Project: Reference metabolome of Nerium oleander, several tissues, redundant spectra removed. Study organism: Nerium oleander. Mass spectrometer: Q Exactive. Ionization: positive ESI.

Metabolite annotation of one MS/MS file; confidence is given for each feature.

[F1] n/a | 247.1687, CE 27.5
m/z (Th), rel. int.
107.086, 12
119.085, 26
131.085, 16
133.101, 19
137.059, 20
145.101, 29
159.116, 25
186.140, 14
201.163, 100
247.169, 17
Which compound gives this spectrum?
Likely formula C16H22O2 ([M+H]+, ion C16H23O2+).
Fragment ions: 247.169 C16H23O2+ precursor | 201.163 C15H21+ (CH2O2 lost) | 186.140 C14H18+• | 159.116 C12H15+ (C4H8O2 lost) | 145.101 C11H13+ | 137.059 C8H9O2+ | 133.101 C10H13+ | 131.085 C10H11+ | 119.085 C9H11+ | 107.086 C8H11+

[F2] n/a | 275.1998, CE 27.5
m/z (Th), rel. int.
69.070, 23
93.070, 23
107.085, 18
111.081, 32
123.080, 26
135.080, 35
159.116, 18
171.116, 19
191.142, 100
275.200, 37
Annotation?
Composition C18H27O2+; not identified further.
Fragment ions: 275.200 C18H27O2+ precursor | 191.142 C13H19O+ (C5H8O lost) | 171.116 C13H15+ | 159.116 C12H15+ | 135.080 C9H11O+ | 123.080 C8H11O+ | 111.081 C7H11O+ | 107.085 C8H11+ | 93.070 C7H9+ | 69.070 C5H9+
Structure candidates for C18H26O2 [M+H]+, most likely first: CC(=O)C=CC=C(C)C=CC12OC1(C)CCCC2(C)C: 0.36 | CC(=O)CCC=C(C)C=CC1=C(C)C(=O)CCC1(C)C: 0.17 | CC(=O)CCC=C(C)C=CC1C(C)=CC(=O)CC1(C)C: 0.04 | CC(=O)C=CC1(C)C(C)CCC2(C)C(C)=CC(=O)CC21: 0.04 | none of these: 0.39

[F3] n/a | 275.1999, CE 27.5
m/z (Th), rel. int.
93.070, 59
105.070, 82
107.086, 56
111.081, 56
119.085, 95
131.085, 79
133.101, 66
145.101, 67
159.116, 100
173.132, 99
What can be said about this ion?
Precursor ion composition C18H27O2+; no structure assigned.
Fragment ions: 173.132 C13H17+ | 159.116 C12H15+ | 145.101 C11H13+ | 133.101 C10H13+ | 131.085 C10H11+ | 119.085 C9H11+ | 111.081 C7H11O+ | 107.086 C8H11+ | 105.070 C8H9+ | 93.070 C7H9+

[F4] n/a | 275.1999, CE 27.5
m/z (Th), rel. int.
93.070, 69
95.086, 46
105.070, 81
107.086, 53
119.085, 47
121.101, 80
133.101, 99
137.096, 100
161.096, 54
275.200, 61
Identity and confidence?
Composition C18H27O2+; not identified further.
Fragment ions: 275.200 C18H27O2+ precursor | 161.096 C11H13O+ | 137.096 C9H13O+ | 133.101 C10H13+ | 121.101 C9H13+ | 119.085 C9H11+ | 107.086 C8H11+ | 105.070 C8H9+ | 95.086 C7H11+ | 93.070 C7H9+

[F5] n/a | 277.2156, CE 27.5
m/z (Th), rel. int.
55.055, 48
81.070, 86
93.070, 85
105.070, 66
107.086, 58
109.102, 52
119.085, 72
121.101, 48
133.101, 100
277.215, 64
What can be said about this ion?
Composition C18H29O2+; not identified further.
Fragment ions: 277.215 C18H29O2+ precursor | 133.101 C10H13+ | 121.101 C9H13+ | 119.085 C9H11+ | 109.102 C8H13+ | 107.086 C8H11+ | 105.070 C8H9+ | 93.070 C7H9+ | 81.070 C6H9+ | 55.055 C4H7+

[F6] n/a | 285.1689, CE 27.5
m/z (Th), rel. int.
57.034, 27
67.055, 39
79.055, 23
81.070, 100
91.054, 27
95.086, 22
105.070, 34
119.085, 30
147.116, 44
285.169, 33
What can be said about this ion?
Composition C15H25O5+; not identified further.
Fragment ions: 285.169 C15H25O5+ precursor | 147.116 C11H15+ | 119.085 C9H11+ | 105.070 C8H9+ | 95.086 C7H11+ | 91.054 C7H7+ | 81.070 C6H9+ | 79.055 C6H7+ | 67.055 C5H7+ | 57.034 C3H5O+

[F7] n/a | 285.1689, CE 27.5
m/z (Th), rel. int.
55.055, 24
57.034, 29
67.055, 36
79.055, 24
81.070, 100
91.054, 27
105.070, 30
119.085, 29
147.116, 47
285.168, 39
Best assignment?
Composition C15H25O5+; not identified further.
Fragment ions: 285.168 C15H25O5+ precursor | 147.116 C11H15+ | 119.085 C9H11+ | 105.070 C8H9+ | 91.054 C7H7+ | 81.070 C6H9+ | 79.055 C6H7+ | 67.055 C5H7+ | 57.034 C3H5O+ | 55.055 C4H7+

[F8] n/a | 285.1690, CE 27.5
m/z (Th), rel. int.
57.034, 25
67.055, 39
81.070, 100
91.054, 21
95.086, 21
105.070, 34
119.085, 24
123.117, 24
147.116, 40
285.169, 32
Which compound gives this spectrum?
Composition C15H25O5+; not identified further.
Fragment ions: 285.169 C15H25O5+ precursor | 147.116 C11H15+ | 123.117 C9H15+ | 119.085 C9H11+ | 105.070 C8H9+ | 95.086 C7H11+ | 91.054 C7H7+ | 81.070 C6H9+ | 67.055 C5H7+ | 57.034 C3H5O+

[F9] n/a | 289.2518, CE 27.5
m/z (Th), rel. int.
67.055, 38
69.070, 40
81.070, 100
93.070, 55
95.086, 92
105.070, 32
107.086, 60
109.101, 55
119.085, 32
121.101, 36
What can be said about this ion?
Composition C20H33O+; not identified further.
Fragment ions: 121.101 C9H13+ | 119.085 C9H11+ | 109.101 C8H13+ | 107.086 C8H11+ | 105.070 C8H9+ | 95.086 C7H11+ | 93.070 C7H9+ | 81.070 C6H9+ | 69.070 C5H9+ | 67.055 C5H7+

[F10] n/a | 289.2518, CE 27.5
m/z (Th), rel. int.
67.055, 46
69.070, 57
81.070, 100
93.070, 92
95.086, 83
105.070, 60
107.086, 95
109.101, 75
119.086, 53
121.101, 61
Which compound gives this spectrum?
Composition C20H33O+; not identified further. Likely class: Prenol lipids.
Fragment ions: 121.101 C9H13+ | 119.086 C9H11+ | 109.101 C8H13+ | 107.086 C8H11+ | 105.070 C8H9+ | 95.086 C7H11+ | 93.070 C7H9+ | 81.070 C6H9+ | 69.070 C5H9+ | 67.055 C5H7+

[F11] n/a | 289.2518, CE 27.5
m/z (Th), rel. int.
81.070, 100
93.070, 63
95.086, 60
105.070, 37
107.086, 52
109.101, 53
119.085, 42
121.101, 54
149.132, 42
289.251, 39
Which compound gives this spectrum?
Composition C20H33O+; not identified further. Likely class: Prenol lipids.
Fragment ions: 289.251 C20H33O+ precursor | 149.132 C11H17+ | 121.101 C9H13+ | 119.085 C9H11+ | 109.101 C8H13+ | 107.086 C8H11+ | 105.070 C8H9+ | 95.086 C7H11+ | 93.070 C7H9+ | 81.070 C6H9+

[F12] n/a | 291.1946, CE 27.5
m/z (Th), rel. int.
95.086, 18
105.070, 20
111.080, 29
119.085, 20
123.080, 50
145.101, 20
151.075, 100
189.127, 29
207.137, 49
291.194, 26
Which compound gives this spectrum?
Composition C18H27O3+; not identified further.
Fragment ions: 291.194 C18H27O3+ precursor | 207.137 C13H19O2+ (C5H8O lost) | 189.127 C13H17O+ | 151.075 C9H11O2+ | 145.101 C11H13+ | 123.080 C8H11O+ | 119.085 C9H11+ | 111.080 C7H11O+ | 105.070 C8H9+ | 95.086 C7H11+

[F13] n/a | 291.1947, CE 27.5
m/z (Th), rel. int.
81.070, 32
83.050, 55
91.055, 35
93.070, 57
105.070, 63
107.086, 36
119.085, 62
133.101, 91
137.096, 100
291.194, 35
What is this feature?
Composition C18H27O3+; not identified further.
Fragment ions: 291.194 C18H27O3+ precursor | 137.096 C9H13O+ | 133.101 C10H13+ | 119.085 C9H11+ | 107.086 C8H11+ | 105.070 C8H9+ | 93.070 C7H9+ | 91.055 C7H7+ | 83.050 C5H7O+ | 81.070 C6H9+

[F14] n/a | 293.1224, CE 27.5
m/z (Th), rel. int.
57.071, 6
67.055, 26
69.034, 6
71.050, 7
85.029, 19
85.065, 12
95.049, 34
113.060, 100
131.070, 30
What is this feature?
Likely formula C12H20O8 ([M+H]+, ion C12H21O8+).
Fragment ions: 131.070 C6H11O3+ | 113.060 C6H9O2+ | 95.049 C6H7O+ | 85.065 C5H9O+ | 85.029 C4H5O2+ | 71.050 C4H7O+ | 69.034 C4H5O+ | 67.055 C5H7+ | 57.071 C4H9+
Structure candidates for C12H20O8 [M+H]+, most likely first: CC1(C)COC(=O)C1OC1OC(CO)C(O)C(O)C1O: 0.20 | none of these: 0.80

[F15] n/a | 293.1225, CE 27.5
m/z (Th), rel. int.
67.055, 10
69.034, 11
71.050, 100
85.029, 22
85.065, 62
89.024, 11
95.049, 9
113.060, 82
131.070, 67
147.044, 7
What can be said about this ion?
Composition C12H21O8+; not identified further.
Fragment ions: 147.044 C9H7O2+ | 131.070 C6H11O3+ | 113.060 C6H9O2+ | 95.049 C6H7O+ | 89.024 C3H5O3+ | 85.065 C5H9O+ | 85.029 C4H5O2+ | 71.050 C4H7O+ | 69.034 C4H5O+ | 67.055 C5H7+
Structure candidates, most likely first: Parasorboside, CC1CC(OC2OC(CO)C(O)C(O)C2O)CC(=O)O1 as [M+H]+: 0.07 | CC(CC(O)CC(=O)O)OC1OC(CO)C(O)C(O)C1O as [M+H-H2O]+: 0.04 | none of these: 0.89

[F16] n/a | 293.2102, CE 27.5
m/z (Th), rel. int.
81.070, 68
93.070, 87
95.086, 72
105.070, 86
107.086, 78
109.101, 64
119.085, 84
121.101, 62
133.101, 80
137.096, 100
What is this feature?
Composition C18H29O3+; not identified further.
Fragment ions: 137.096 C9H13O+ | 133.101 C10H13+ | 121.101 C9H13+ | 119.085 C9H11+ | 109.101 C8H13+ | 107.086 C8H11+ | 105.070 C8H9+ | 95.086 C7H11+ | 93.070 C7H9+ | 81.070 C6H9+

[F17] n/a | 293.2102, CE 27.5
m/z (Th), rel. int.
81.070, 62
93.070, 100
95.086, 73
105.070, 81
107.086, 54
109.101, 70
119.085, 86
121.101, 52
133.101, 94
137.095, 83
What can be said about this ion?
Composition C18H29O3+; not identified further.
Fragment ions: 137.095 C9H13O+ | 133.101 C10H13+ | 121.101 C9H13+ | 119.085 C9H11+ | 109.101 C8H13+ | 107.086 C8H11+ | 105.070 C8H9+ | 95.086 C7H11+ | 93.070 C7H9+ | 81.070 C6H9+

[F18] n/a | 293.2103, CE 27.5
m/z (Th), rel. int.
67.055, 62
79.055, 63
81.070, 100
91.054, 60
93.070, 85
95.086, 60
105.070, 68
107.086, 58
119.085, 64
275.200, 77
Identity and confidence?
Likely formula C18H28O3 ([M+H]+, ion C18H29O3+). Likely class: Fatty Acyls.
Fragment ions: 275.200 C18H27O2+ (H2O lost) | 119.085 C9H11+ | 107.086 C8H11+ | 105.070 C8H9+ | 95.086 C7H11+ | 93.070 C7H9+ | 91.054 C7H7+ | 81.070 C6H9+ | 79.055 C6H7+ | 67.055 C5H7+

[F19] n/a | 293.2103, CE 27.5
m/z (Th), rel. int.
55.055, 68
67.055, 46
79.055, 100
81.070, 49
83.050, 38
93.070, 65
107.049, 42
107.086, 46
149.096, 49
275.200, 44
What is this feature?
Composition C18H29O3+; not identified further. Likely class: Fatty Acyls.
Fragment ions: 275.200 C18H27O2+ (H2O lost) | 149.096 C10H13O+ | 107.086 C8H11+ | 107.049 C7H7O+ | 93.070 C7H9+ | 83.050 C5H7O+ | 81.070 C6H9+ | 79.055 C6H7+ | 67.055 C5H7+ | 55.055 C4H7+

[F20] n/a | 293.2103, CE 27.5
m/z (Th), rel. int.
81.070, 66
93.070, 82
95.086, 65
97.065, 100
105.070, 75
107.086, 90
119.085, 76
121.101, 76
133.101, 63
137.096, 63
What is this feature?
Composition C18H29O3+; not identified further. Likely class: Fatty Acyls.
Fragment ions: 137.096 C9H13O+ | 133.101 C10H13+ | 121.101 C9H13+ | 119.085 C9H11+ | 107.086 C8H11+ | 105.070 C8H9+ | 97.065 C6H9O+ | 95.086 C7H11+ | 93.070 C7H9+ | 81.070 C6H9+

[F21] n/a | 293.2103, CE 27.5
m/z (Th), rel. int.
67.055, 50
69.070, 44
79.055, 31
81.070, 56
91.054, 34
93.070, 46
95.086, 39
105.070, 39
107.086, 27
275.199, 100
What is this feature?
Composition C18H29O3+; not identified further. Likely class: Fatty Acyls.
Fragment ions: 275.199 C18H27O2+ (H2O lost) | 107.086 C8H11+ | 105.070 C8H9+ | 95.086 C7H11+ | 93.070 C7H9+ | 91.054 C7H7+ | 81.070 C6H9+ | 79.055 C6H7+ | 69.070 C5H9+ | 67.055 C5H7+

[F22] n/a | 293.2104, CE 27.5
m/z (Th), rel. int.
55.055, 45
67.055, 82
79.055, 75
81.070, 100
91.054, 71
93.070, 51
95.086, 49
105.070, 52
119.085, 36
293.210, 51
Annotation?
Composition C18H29O3+; not identified further.
Fragment ions: 293.210 C18H29O3+ precursor | 119.085 C9H11+ | 105.070 C8H9+ | 95.086 C7H11+ | 93.070 C7H9+ | 91.054 C7H7+ | 81.070 C6H9+ | 79.055 C6H7+ | 67.055 C5H7+ | 55.055 C4H7+

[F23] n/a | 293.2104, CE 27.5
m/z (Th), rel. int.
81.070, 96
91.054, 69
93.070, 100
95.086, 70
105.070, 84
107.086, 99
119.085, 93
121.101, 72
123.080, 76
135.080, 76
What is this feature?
Composition C18H29O3+; not identified further. Likely class: Fatty Acyls.
Fragment ions: 135.080 C9H11O+ | 123.080 C8H11O+ | 121.101 C9H13+ | 119.085 C9H11+ | 107.086 C8H11+ | 105.070 C8H9+ | 95.086 C7H11+ | 93.070 C7H9+ | 91.054 C7H7+ | 81.070 C6H9+

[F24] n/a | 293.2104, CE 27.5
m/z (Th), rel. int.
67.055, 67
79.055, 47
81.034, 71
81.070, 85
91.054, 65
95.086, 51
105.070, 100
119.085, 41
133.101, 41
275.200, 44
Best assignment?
Composition C18H29O3+; not identified further.
Fragment ions: 275.200 C18H27O2+ (H2O lost) | 133.101 C10H13+ | 119.085 C9H11+ | 105.070 C8H9+ | 95.086 C7H11+ | 91.054 C7H7+ | 81.070 C6H9+ | 81.034 C5H5O+ | 79.055 C6H7+ | 67.055 C5H7+

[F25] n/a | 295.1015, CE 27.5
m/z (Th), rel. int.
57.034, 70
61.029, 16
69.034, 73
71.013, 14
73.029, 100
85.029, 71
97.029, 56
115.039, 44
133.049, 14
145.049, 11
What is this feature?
Composition C11H19O9+; not identified further.
Fragment ions: 145.049 C6H9O4+ | 133.049 C5H9O4+ | 115.039 C5H7O3+ | 97.029 C5H5O2+ | 85.029 C4H5O2+ | 73.029 C3H5O2+ | 71.013 C3H3O2+ | 69.034 C4H5O+ | 61.029 C2H5O2+ | 57.034 C3H5O+
Structure candidates for C11H20O10 [M+H-H2O]+, most likely first: Vicianose, OC1COC(OCC2OC(O)C(O)C(O)C2O)C(O)C1O: 0.15 | O=CC(O)C(O)C(O)COC1OC(CO)C(O)C(O)C1O: 0.03 | none of these: 0.82

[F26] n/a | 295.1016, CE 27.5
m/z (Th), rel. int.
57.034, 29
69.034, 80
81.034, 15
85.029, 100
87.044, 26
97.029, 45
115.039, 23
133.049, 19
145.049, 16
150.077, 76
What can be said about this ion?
Composition C11H19O9+; not identified further.
Fragment ions: 145.049 C6H9O4+ | 133.049 C5H9O4+ | 115.039 C5H7O3+ | 97.029 C5H5O2+ | 87.044 C4H7O2+ | 85.029 C4H5O2+ | 81.034 C5H5O+ | 69.034 C4H5O+ | 57.034 C3H5O+

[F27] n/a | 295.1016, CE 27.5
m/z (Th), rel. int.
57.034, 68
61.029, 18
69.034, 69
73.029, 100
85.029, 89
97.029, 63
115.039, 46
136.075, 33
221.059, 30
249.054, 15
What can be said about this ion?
Composition C11H19O9+; not identified further.
Fragment ions: 115.039 C5H7O3+ | 97.029 C5H5O2+ | 85.029 C4H5O2+ | 73.029 C3H5O2+ | 69.034 C4H5O+ | 61.029 C2H5O2+ | 57.034 C3H5O+
Structure candidates for C11H20O10 [M+H-H2O]+, most likely first: Vicianose, OC1COC(OCC2OC(O)C(O)C(O)C2O)C(O)C1O: 0.15 | O=CC(O)C(O)C(O)COC1OC(CO)C(O)C(O)C1O: 0.03 | none of these: 0.82

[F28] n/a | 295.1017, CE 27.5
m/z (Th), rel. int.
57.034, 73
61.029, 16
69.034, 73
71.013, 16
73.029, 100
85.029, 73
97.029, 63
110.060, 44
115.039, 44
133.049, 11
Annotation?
Composition C11H19O9+; not identified further.
Fragment ions: 133.049 C5H9O4+ | 115.039 C5H7O3+ | 97.029 C5H5O2+ | 85.029 C4H5O2+ | 73.029 C3H5O2+ | 71.013 C3H3O2+ | 69.034 C4H5O+ | 61.029 C2H5O2+ | 57.034 C3H5O+
Structure candidates for C11H20O10 [M+H-H2O]+, most likely first: Vicianose, OC1COC(OCC2OC(O)C(O)C(O)C2O)C(O)C1O: 0.15 | O=CC(O)C(O)C(O)COC1OC(CO)C(O)C(O)C1O: 0.03 | none of these: 0.82

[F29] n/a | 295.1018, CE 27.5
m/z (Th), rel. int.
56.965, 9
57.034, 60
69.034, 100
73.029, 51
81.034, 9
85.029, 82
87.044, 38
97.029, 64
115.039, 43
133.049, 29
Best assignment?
Composition C11H19O9+; not identified further.
Fragment ions: 133.049 C5H9O4+ | 115.039 C5H7O3+ | 97.029 C5H5O2+ | 87.044 C4H7O2+ | 85.029 C4H5O2+ | 81.034 C5H5O+ | 73.029 C3H5O2+ | 69.034 C4H5O+ | 57.034 C3H5O+
Structure candidates for C11H20O10 [M+H-H2O]+, most likely first: Vicianose, OC1COC(OCC2OC(O)C(O)C(O)C2O)C(O)C1O: 0.15 | O=CC(O)C(O)C(O)COC1OC(CO)C(O)C(O)C1O: 0.03 | none of these: 0.82

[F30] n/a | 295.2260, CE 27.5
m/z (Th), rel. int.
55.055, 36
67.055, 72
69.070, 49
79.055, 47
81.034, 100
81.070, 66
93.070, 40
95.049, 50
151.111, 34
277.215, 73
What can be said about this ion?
Composition C18H31O3+; not identified further.
Fragment ions: 277.215 C18H29O2+ (H2O lost) | 151.111 C10H15O+ | 95.049 C6H7O+ | 93.070 C7H9+ | 81.070 C6H9+ | 81.034 C5H5O+ | 79.055 C6H7+ | 69.070 C5H9+ | 67.055 C5H7+ | 55.055 C4H7+

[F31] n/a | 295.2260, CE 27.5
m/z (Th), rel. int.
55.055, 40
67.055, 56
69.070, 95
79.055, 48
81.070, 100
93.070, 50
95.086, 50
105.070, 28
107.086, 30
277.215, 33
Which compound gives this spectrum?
Composition C18H31O3+; not identified further.
Fragment ions: 277.215 C18H29O2+ (H2O lost) | 107.086 C8H11+ | 105.070 C8H9+ | 95.086 C7H11+ | 93.070 C7H9+ | 81.070 C6H9+ | 79.055 C6H7+ | 69.070 C5H9+ | 67.055 C5H7+ | 55.055 C4H7+

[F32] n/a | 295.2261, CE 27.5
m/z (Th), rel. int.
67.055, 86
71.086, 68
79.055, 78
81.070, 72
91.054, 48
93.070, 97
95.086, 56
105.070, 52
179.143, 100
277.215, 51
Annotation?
Likely formula C18H30O3 ([M+H]+, ion C18H31O3+).
Fragment ions: 277.215 C18H29O2+ (H2O lost) | 179.143 C12H19O+ | 105.070 C8H9+ | 95.086 C7H11+ | 93.070 C7H9+ | 91.054 C7H7+ | 81.070 C6H9+ | 79.055 C6H7+ | 71.086 C5H11+ | 67.055 C5H7+

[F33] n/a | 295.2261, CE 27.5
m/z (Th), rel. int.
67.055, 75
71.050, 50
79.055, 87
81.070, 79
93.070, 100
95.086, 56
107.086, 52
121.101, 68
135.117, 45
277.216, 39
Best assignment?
Likely formula C18H30O3 ([M+H]+, ion C18H31O3+).
Fragment ions: 277.216 C18H29O2+ (H2O lost) | 135.117 C10H15+ | 121.101 C9H13+ | 107.086 C8H11+ | 95.086 C7H11+ | 93.070 C7H9+ | 81.070 C6H9+ | 79.055 C6H7+ | 71.050 C4H7O+ | 67.055 C5H7+

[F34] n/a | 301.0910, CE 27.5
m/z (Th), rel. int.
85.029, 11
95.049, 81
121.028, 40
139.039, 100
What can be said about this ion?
Likely formula C13H16O8 ([M+H]+, ion C13H17O8+).
Fragment ions: 139.039 C7H7O3+ | 121.028 C7H5O2+ | 95.049 C6H7O+ | 85.029 C4H5O2+
Structure candidates for C13H16O8 [M+H]+, most likely first: Benzoic acid + 1O, O-Hex, O=C(O)c1ccc(OC2OC(CO)C(O)C(O)C2O)cc1: 0.10 | 1-(4-Hydroxybenzoyl)glucose, O=C(OC1OC(CO)C(O)C(O)C1O)c1ccc(O)cc1: 0.09 | none of these: 0.81

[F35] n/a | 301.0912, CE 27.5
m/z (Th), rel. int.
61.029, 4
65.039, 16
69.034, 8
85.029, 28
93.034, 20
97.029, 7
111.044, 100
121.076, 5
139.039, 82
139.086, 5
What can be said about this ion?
Likely formula C13H16O8 ([M+H]+, ion C13H17O8+). Likely class: Organooxygen compounds.
Fragment ions: 139.039 C7H7O3+ | 111.044 C6H7O2+ | 97.029 C5H5O2+ | 93.034 C6H5O+ | 85.029 C4H5O2+ | 69.034 C4H5O+ | 65.039 C5H5+ | 61.029 C2H5O2+
Structure candidates for C13H16O8 [M+H]+, most likely first: O=Cc1ccc(O)c(OC2OC(CO)C(O)C(O)C2O)c1 (in silico): 0.12 | O=Cc1ccc(OC2OC(CO)C(O)C(O)C2O)c(O)c1 (in silico): 0.10 | none of these: 0.78

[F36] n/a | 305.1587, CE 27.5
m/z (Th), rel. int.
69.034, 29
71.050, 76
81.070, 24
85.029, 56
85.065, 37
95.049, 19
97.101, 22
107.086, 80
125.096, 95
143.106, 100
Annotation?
Composition C14H25O7+; not identified further.
Fragment ions: 143.106 C8H15O2+ | 125.096 C8H13O+ | 107.086 C8H11+ | 97.101 C7H13+ | 95.049 C6H7O+ | 85.065 C5H9O+ | 85.029 C4H5O2+ | 81.070 C6H9+ | 71.050 C4H7O+ | 69.034 C4H5O+

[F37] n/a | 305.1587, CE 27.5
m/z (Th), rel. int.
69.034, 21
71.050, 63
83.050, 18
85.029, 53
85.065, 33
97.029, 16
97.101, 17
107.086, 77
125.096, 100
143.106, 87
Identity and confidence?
Composition C14H25O7+; not identified further.
Fragment ions: 143.106 C8H15O2+ | 125.096 C8H13O+ | 107.086 C8H11+ | 97.101 C7H13+ | 97.029 C5H5O2+ | 85.065 C5H9O+ | 85.029 C4H5O2+ | 83.050 C5H7O+ | 71.050 C4H7O+ | 69.034 C4H5O+

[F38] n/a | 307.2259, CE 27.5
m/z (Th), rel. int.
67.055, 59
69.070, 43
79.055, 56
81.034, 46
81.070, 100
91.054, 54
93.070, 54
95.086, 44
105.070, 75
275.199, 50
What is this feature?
Composition C19H31O3+; not identified further.
Fragment ions: 275.199 C18H27O2+ (CH4O lost) | 105.070 C8H9+ | 95.086 C7H11+ | 93.070 C7H9+ | 91.054 C7H7+ | 81.070 C6H9+ | 81.034 C5H5O+ | 79.055 C6H7+ | 69.070 C5H9+ | 67.055 C5H7+
